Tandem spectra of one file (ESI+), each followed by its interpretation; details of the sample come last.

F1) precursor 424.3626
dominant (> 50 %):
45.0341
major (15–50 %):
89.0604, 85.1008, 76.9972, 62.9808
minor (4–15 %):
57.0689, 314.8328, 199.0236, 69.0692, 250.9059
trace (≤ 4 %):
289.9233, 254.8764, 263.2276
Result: [M+NH4]+ of C22H46O6: Laureth-5, CCCCCCCCCCCCOCCOCCOCCOCCOCCO, or an isomer much like it. Eluted at 3.0 min.
Peaks:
  45.0341 C2H5O+
  57.0689 C4H9+
  69.0692 C5H9+
  85.1008 C6H13+
Candidates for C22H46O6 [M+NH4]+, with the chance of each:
  36% Laureth-5, CCCCCCCCCCCCOCCOCCOCCOCCOCCO
  64% not listed

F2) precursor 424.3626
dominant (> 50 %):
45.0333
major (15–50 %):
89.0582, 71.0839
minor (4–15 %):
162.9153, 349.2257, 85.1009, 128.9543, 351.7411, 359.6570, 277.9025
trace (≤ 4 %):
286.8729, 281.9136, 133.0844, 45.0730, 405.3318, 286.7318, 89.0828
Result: [M+NH4]+ of C22H46O6: Laureth-5, CCCCCCCCCCCCOCCOCCOCCOCCOCCO, or an isomer much like it. Eluted at 3.0 min.
Peaks:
  45.0333 C2H5O+
  85.1009 C6H13+
Candidates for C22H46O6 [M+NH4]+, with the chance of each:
  36% Laureth-5, CCCCCCCCCCCCOCCOCCOCCOCCOCCO
  64% not listed

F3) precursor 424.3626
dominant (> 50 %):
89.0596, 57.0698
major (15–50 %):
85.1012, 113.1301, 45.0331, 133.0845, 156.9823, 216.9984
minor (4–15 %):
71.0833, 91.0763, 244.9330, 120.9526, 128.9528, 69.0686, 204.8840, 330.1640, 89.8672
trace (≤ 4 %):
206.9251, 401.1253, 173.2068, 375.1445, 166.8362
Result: [M+NH4]+ of C22H46O6: Laureth-5, CCCCCCCCCCCCOCCOCCOCCOCCOCCO, or an isomer much like it. Eluted at 3.1 min.
Peaks:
  45.0331 C2H5O+
  57.0698 C4H9+
  69.0686 C5H9+
  85.1012 C6H13+
  91.0763 C4H11O2+
Candidates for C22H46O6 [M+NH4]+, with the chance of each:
  36% Laureth-5, CCCCCCCCCCCCOCCOCCOCCOCCOCCO
  64% not listed

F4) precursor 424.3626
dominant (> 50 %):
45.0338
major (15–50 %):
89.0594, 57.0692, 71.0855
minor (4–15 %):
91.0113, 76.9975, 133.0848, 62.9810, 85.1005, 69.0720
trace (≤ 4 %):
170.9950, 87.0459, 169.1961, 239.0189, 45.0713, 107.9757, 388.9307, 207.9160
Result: [M+NH4]+ of C22H46O6: Laureth-5, CCCCCCCCCCCCOCCOCCOCCOCCOCCO, or an isomer much like it. Eluted at 3.1 min.
Peaks:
  45.0338 C2H5O+
  57.0692 C4H9+
  71.0855 C5H11+
  85.1005 C6H13+
Candidates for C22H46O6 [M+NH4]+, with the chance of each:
  38% Laureth-5, CCCCCCCCCCCCOCCOCCOCCOCCOCCO
  62% not listed

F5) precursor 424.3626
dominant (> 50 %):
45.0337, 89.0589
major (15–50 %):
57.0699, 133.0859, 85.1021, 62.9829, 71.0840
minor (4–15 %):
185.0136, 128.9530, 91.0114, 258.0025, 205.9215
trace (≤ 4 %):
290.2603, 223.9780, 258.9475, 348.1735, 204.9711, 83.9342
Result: [M+NH4]+ of C22H46O6: Laureth-5, CCCCCCCCCCCCOCCOCCOCCOCCOCCO, or an isomer much like it. Eluted at 3.2 min.
Peaks:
  45.0337 C2H5O+
  57.0699 C4H9+
  71.0840 C5H11+
  85.1021 C6H13+
Candidates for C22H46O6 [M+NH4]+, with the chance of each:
  38% Laureth-5, CCCCCCCCCCCCOCCOCCOCCOCCOCCO
  62% not listed

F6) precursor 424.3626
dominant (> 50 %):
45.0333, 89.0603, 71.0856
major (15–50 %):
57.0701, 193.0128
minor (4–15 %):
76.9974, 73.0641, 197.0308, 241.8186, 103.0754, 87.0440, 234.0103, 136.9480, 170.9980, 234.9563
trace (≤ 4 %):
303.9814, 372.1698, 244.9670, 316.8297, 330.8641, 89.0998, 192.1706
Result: [M+NH4]+ of C22H46O6: Laureth-5, CCCCCCCCCCCCOCCOCCOCCOCCOCCO, or an isomer much like it. Eluted at 3.2 min.
Peaks:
  45.0333 C2H5O+
  57.0701 C4H9+
  71.0856 C5H11+
  73.0641 C4H9O+
  87.0440 C4H7O2+
  103.0754 C5H11O2+
Candidates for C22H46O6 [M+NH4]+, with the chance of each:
  37% Laureth-5, CCCCCCCCCCCCOCCOCCOCCOCCOCCO
  63% not listed

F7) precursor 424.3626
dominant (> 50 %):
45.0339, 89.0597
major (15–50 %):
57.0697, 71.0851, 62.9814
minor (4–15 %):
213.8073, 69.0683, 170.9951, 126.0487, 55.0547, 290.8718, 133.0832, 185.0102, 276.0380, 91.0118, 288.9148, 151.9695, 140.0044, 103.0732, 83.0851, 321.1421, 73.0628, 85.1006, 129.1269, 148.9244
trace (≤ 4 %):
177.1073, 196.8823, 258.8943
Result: [M+NH4]+ of C22H46O6: Laureth-5, CCCCCCCCCCCCOCCOCCOCCOCCOCCO, or an isomer much like it. Eluted at 3.3 min.
Peaks:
  45.0339 C2H5O+
  55.0547 C4H7+
  57.0697 C4H9+
  69.0683 C5H9+
  71.0851 C5H11+
  83.0851 C6H11+
  85.1006 C6H13+
  129.1269 C8H17O+
Candidates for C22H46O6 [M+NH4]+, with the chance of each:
  36% Laureth-5, CCCCCCCCCCCCOCCOCCOCCOCCOCCO
  64% not listed

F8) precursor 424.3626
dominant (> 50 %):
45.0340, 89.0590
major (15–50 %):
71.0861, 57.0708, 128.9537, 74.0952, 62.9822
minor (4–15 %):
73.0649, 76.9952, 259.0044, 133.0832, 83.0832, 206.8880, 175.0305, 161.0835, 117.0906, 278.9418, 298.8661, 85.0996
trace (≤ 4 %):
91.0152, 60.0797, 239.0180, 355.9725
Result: [M+NH4]+ of C22H46O6: Laureth-5, CCCCCCCCCCCCOCCOCCOCCOCCOCCO, or an isomer much like it. Class: Organooxygen compounds. Eluted at 3.3 min.
Peaks:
  45.0340 C2H5O+
  57.0708 C4H9+
  71.0861 C5H11+
  73.0649 C4H9O+
  117.0906 C6H13O2+
Candidates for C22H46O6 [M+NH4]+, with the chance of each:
  37% Laureth-5, CCCCCCCCCCCCOCCOCCOCCOCCOCCO
  63% not listed

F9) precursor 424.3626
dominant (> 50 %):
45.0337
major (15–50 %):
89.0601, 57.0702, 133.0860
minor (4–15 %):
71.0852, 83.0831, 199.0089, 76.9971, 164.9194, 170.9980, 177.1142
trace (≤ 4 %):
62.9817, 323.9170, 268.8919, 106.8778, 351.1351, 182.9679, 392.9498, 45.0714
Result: [M+NH4]+ of C22H46O6: Laureth-5, CCCCCCCCCCCCOCCOCCOCCOCCOCCO, or an isomer much like it. Class: Organooxygen compounds. Eluted at 3.4 min.
Peaks:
  45.0337 C2H5O+
  57.0702 C4H9+
  71.0852 C5H11+
Candidates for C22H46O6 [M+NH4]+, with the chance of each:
  37% Laureth-5, CCCCCCCCCCCCOCCOCCOCCOCCOCCO
  63% not listed

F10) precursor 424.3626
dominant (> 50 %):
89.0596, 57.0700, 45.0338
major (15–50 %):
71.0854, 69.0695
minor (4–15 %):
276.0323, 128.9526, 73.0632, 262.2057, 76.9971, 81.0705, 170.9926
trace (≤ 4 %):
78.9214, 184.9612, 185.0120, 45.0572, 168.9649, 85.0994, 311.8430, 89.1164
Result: [M+NH4]+ of C22H46O6: Laureth-5, CCCCCCCCCCCCOCCOCCOCCOCCOCCO, or an isomer much like it. Eluted at 3.4 min.
Peaks:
  45.0338 C2H5O+
  57.0700 C4H9+
  69.0695 C5H9+
  71.0854 C5H11+
  81.0705 C6H9+
Candidates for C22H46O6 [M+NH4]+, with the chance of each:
  37% Laureth-5, CCCCCCCCCCCCOCCOCCOCCOCCOCCO
  63% not listed

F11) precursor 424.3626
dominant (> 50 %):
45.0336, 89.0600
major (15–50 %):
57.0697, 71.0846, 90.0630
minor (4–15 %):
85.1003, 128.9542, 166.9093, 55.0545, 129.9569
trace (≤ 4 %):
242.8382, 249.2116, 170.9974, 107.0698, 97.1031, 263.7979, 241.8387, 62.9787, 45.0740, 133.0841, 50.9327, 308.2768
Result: [M+NH4]+ of C22H46O6: Laureth-5, CCCCCCCCCCCCOCCOCCOCCOCCOCCO, or an isomer much like it. Eluted at 3.4 min.
Peaks:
  45.0336 C2H5O+
  55.0545 C4H7+
  57.0697 C4H9+
  71.0846 C5H11+
  85.1003 C6H13+
Candidates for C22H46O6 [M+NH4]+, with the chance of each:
  37% Laureth-5, CCCCCCCCCCCCOCCOCCOCCOCCOCCO
  63% not listed

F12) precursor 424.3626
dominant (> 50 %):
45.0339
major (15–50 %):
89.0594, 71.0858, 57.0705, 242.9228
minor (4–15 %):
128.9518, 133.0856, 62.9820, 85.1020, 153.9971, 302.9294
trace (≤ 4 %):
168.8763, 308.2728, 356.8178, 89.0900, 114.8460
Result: [M+NH4]+ of C22H46O6: Laureth-5, CCCCCCCCCCCCOCCOCCOCCOCCOCCO, or an isomer much like it. Eluted at 3.4 min.
Peaks:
  45.0339 C2H5O+
  57.0705 C4H9+
  71.0858 C5H11+
  85.1020 C6H13+
Candidates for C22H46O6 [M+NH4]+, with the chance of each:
  38% Laureth-5, CCCCCCCCCCCCOCCOCCOCCOCCOCCO
  62% not listed

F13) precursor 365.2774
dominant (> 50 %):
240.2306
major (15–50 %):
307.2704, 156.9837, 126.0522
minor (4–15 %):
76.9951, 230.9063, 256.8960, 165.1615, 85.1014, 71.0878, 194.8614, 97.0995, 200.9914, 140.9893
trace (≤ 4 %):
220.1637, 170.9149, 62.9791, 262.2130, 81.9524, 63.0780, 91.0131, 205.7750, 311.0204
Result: [M+Na]+ of C19H38N2O3: Lauramidopropyl betaine, CCCCCCCCCCCC(=O)NCCC[N+](C)(C)CC(=O)[O-], or an isomer much like it. Eluted at 3.8 min.
Peaks:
  85.1014 C6H13+
  126.0522 C4H9NNaO2+
  240.2306 C15H30NO+
  307.2704 C17H36N2NaO+
Candidates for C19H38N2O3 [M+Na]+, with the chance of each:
  100% Lauramidopropyl betaine, CCCCCCCCCCCC(=O)NCCC[N+](C)(C)CC(=O)[O-]
  0% not listed

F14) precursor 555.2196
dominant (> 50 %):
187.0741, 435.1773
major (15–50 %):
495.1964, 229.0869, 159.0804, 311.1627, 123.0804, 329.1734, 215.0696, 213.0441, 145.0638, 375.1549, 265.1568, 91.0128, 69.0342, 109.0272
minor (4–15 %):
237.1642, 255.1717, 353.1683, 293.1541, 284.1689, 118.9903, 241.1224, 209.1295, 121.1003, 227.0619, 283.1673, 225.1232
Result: Ion C28H36NaO10+, likely [M+Na]+ of C28H36O10; structure open. Eluted at 3.8 min.
Peaks:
  69.0342 C4H5O+
  123.0804 C8H11O+
  159.0804 C11H11O+
  225.1232 C14H18NaO+
  229.0869 C14H13O3+
  237.1642 C18H21+
  241.1224 C16H17O2+
  255.1717 C16H24NaO+
  375.1549 C22H24NaO4+
  495.1964 C26H32NaO8+

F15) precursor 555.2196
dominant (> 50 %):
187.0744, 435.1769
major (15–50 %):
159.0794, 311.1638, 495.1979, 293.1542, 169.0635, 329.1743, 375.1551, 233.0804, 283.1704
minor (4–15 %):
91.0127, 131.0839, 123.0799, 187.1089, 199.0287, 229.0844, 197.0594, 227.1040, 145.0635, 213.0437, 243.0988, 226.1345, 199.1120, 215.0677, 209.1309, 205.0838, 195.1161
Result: Ion C28H36NaO10+, likely [M+Na]+ of C28H36O10; structure open. Eluted at 3.9 min.
Peaks:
  123.0799 C8H11O+
  187.1089 C11H16NaO+
  197.0594 C13H9O2+
  199.1120 C14H15O+
  205.0838 C10H14NaO3+
  215.0677 C11H12NaO3+
  227.1040 C13H16NaO2+
  243.0988 C13H16NaO3+
  283.1704 C19H23O2+
  293.1542 C20H21O2+
  375.1551 C22H24NaO4+
  495.1979 C26H32NaO8+

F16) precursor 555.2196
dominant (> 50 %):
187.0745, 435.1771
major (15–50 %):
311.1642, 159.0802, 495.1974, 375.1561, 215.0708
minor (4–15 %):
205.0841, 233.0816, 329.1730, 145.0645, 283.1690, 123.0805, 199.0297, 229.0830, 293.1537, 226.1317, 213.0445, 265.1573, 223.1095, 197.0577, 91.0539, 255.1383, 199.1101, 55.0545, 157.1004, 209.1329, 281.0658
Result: Ion C28H36NaO10+, likely [M+Na]+ of C28H36O10; structure open. Eluted at 3.9 min.
Peaks:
  55.0545 C4H7+
  91.0539 C7H7+
  123.0805 C8H11O+
  145.0645 C10H9O+
  157.1004 C12H13+
  159.0802 C11H11O+
  197.0577 C11H10NaO2+
  209.1329 C16H17+
  215.0708 C13H11O3+
  223.1095 C14H16NaO+
  229.0830 C12H14NaO3+
  233.0816 C13H13O4+
  255.1383 C17H19O2+
  375.1561 C22H24NaO4+
  495.1974 C26H32NaO8+

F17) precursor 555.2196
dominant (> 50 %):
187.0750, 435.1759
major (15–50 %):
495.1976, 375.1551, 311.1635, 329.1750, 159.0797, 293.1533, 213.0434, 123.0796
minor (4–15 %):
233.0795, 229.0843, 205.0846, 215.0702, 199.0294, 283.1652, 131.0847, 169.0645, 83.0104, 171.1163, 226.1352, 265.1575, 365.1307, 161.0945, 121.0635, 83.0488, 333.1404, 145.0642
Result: Ion C28H36NaO10+, likely [M+Na]+ of C28H36O10; structure open. Eluted at 3.9 min.
Peaks:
  83.0104 C2H4NaO2+
  83.0488 C5H7O+
  145.0642 C10H9O+
  159.0797 C11H11O+
  169.0645 C12H9O+
  171.1163 C13H15+
  187.0750 C12H11O2+
  215.0702 C13H11O3+
  283.1652 C17H24NaO2+
  375.1551 C22H24NaO4+
  495.1976 C26H32NaO8+

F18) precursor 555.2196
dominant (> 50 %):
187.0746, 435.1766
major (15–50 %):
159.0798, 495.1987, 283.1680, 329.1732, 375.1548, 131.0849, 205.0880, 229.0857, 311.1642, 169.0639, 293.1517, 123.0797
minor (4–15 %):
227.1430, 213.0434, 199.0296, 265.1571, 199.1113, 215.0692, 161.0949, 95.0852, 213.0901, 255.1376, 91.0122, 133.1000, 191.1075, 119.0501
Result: Ion C28H36NaO10+, likely [M+Na]+ of C28H36O10; structure open. Eluted at 3.9 min.
Peaks:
  95.0852 C7H11+
  119.0501 C8H7O+
  123.0797 C8H11O+
  131.0849 C10H11+
  159.0798 C11H11O+
  191.1075 C12H15O2+
  199.1113 C14H15O+
  205.0880 C12H13O3+
  227.1430 C16H19O+
  375.1548 C22H24NaO4+
  495.1987 C26H32NaO8+

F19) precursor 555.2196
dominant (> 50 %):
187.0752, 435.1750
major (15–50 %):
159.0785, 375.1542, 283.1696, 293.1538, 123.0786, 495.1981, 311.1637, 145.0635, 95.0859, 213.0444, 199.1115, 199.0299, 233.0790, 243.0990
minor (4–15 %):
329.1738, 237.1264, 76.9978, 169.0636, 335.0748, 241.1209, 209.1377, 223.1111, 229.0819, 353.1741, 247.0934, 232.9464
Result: Ion C28H36NaO10+, likely [M+Na]+ of C28H36O10; structure open. Eluted at 3.9 min.
Peaks:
  95.0859 C7H11+
  123.0786 C6H12NaO+
  159.0785 C9H12NaO+
  187.0752 C12H11O2+
  199.1115 C14H15O+
  209.1377 C9H21O5+
  229.0819 C12H14NaO3+
  243.0990 C13H16NaO3+
  247.0934 C12H16NaO4+
  375.1542 C22H24NaO4+
  435.1750 C24H28NaO6+
  495.1981 C26H32NaO8+

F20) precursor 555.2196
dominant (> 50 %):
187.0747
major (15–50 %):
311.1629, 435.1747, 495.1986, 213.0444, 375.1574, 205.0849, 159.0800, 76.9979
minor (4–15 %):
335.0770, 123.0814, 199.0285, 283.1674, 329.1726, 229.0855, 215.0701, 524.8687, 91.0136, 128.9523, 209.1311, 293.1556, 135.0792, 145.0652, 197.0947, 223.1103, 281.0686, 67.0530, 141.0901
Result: Ion C28H36NaO10+, likely [M+Na]+ of C28H36O10; structure open. Eluted at 4.0 min.
Peaks:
  123.0814 C8H11O+
  145.0652 C10H9O+
  159.0800 C11H11O+
  215.0701 C13H11O3+
  293.1556 C20H21O2+
  375.1574 C22H24NaO4+
  435.1747 C24H28NaO6+
  495.1986 C26H32NaO8+

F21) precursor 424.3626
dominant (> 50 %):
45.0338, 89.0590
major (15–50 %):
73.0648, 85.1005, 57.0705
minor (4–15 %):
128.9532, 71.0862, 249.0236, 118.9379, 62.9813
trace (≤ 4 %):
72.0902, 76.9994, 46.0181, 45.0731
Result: [M+NH4]+ of C22H46O6: Laureth-5, CCCCCCCCCCCCOCCOCCOCCOCCOCCO, or an isomer much like it. Class: Organooxygen compounds. Eluted at 4.0 min.
Peaks:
  45.0338 C2H5O+
  57.0705 C4H9+
  71.0862 C5H11+
  73.0648 C4H9O+
  85.1005 C6H13+
Candidates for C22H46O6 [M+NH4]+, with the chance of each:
  37% Laureth-5, CCCCCCCCCCCCOCCOCCOCCOCCOCCO
  63% not listed

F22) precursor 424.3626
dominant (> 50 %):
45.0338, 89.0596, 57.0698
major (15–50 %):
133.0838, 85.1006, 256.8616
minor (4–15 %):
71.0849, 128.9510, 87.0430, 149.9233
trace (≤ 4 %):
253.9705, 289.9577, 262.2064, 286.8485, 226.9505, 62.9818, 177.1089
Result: [M+NH4]+ of C22H46O6: Laureth-5, CCCCCCCCCCCCOCCOCCOCCOCCOCCO, or an isomer much like it. Class: Organooxygen compounds. Eluted at 4.0 min.
Peaks:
  45.0338 C2H5O+
  57.0698 C4H9+
  71.0849 C5H11+
  85.1006 C6H13+
  87.0430 C4H7O2+
Candidates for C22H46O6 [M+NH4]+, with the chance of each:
  37% Laureth-5, CCCCCCCCCCCCOCCOCCOCCOCCOCCO
  63% not listed

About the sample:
Organism or sample type: Euphorbia amygdaloides ssp semiperfoliata
Preparation in this study: Plant extract and fractions analysed by supercritical fluid chromatography (CO2 with ethanol) on an Agilent 6540 QTOF.
Sample: method: SFC-QTOF MS/MS, Agilent 6540, CO2 with ethanol
Dataset: SFC-MS/MS of extract and fractions from Euphorbia amygdaloides ssp semiperfoliata (Euphorbiaceae, plant)
